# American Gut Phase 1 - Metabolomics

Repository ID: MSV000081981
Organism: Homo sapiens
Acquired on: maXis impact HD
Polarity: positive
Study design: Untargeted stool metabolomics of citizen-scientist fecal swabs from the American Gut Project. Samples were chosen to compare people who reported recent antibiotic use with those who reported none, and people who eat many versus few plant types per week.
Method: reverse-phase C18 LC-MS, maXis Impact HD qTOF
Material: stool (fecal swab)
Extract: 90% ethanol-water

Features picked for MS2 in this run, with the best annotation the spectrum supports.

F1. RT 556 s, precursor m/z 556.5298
strong (>30%): 538.5194 [C34H68NO3+ loss of H2O] 556.5296 [precursor]
medium (5-30%): 227.2004 [C14H27O2+] 252.2689 [C17H34N+] 270.2796 [C17H36NO+] 271.2842 520.5099 [C34H66NO2+ loss of 2 H2O] 539.5255
weak (<5%): 95.0864 [C7H11+] 124.0912 240.2699 [C16H34N+] 253.2739 264.2672 [C18H34N+] 283.2565 288.2887 [C17H38NO2+] 312.2896 [C19H38NO2+] 521.5084 536.4951 537.5094 540.5289 554.5125
-> Likely formula C34H69NO4 ([M+H]+, ion C34H70NO4+). Likely class: Sphingolipids.

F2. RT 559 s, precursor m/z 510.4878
strong (>30%): 236.2360 [C16H30N+] 264.2670 [C18H34N+] 492.4749 [C32H62NO2+ loss of H2O] 508.5450
medium (5-30%): 142.0273 227.2001 [C14H27O2+] 240.2319 [C15H30NO+] 251.2422 251.8246 252.2664 256.2669 265.2741 270.2805 [C17H36NO+] 282.2798 [C18H36NO+] 284.2992 474.4579 492.4307 493.4836 494.4078 494.4657 494.4958 496.5144
-> [M+H]+ of Cer 32:1;O2, C32H63NO3 (rule-based lipid annotation). Only the total of carbons and double bonds is known.

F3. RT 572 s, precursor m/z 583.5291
strong (>30%): 265.2525 [C18H33O+] 283.2621 [C18H35O2+]
medium (5-30%): 121.0982 125.0968 [C8H13O+] 139.1139 151.1521 177.1618 205.1952 [C15H25+] 227.1996 [C14H27O2+] 247.2427 [C18H31+] 266.2542 283.2260 [C17H31O3+] 284.2665 299.2585 [C18H35O3+] 547.5053 [C36H67O3+ loss of 2 H2O] 581.4554
weak (<5%): 129.0920 157.1209 195.1741 [C13H23O+] 522.5088 529.4954 [C36H65O2+ loss of 3 H2O] 548.5133
-> Ion formula C36H71O5+; adduct and structure open.

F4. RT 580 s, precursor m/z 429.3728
strong (>30%): 165.0912 [C10H13O2+] 429.3741 [precursor]
medium (5-30%): 163.1125 [C11H15O+] 164.0830 [C10H12O2+•] 166.0937 205.1214 [C13H17O2+]
weak (<5%): 121.0643 [C8H9O+] 137.0960 [C9H13O+] 149.0954 [C10H13O+] 164.1157 177.0931 191.1062 [C12H15O2+] 201.1267 [C14H17O+] 219.1423 233.1543 [C15H21O2+] 261.1859 [C17H25O2+] 275.1992 [C18H27O2+] 289.2165 [C19H29O2+] 427.3102
-> Ion formula C29H49O2+; adduct and structure open.

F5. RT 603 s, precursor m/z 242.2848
strong (>30%): 242.2853 [precursor]
medium (5-30%): 85.1019 [C6H13+] 86.1045 143.1661
-> Ion formula C16H36N+; adduct and structure open.
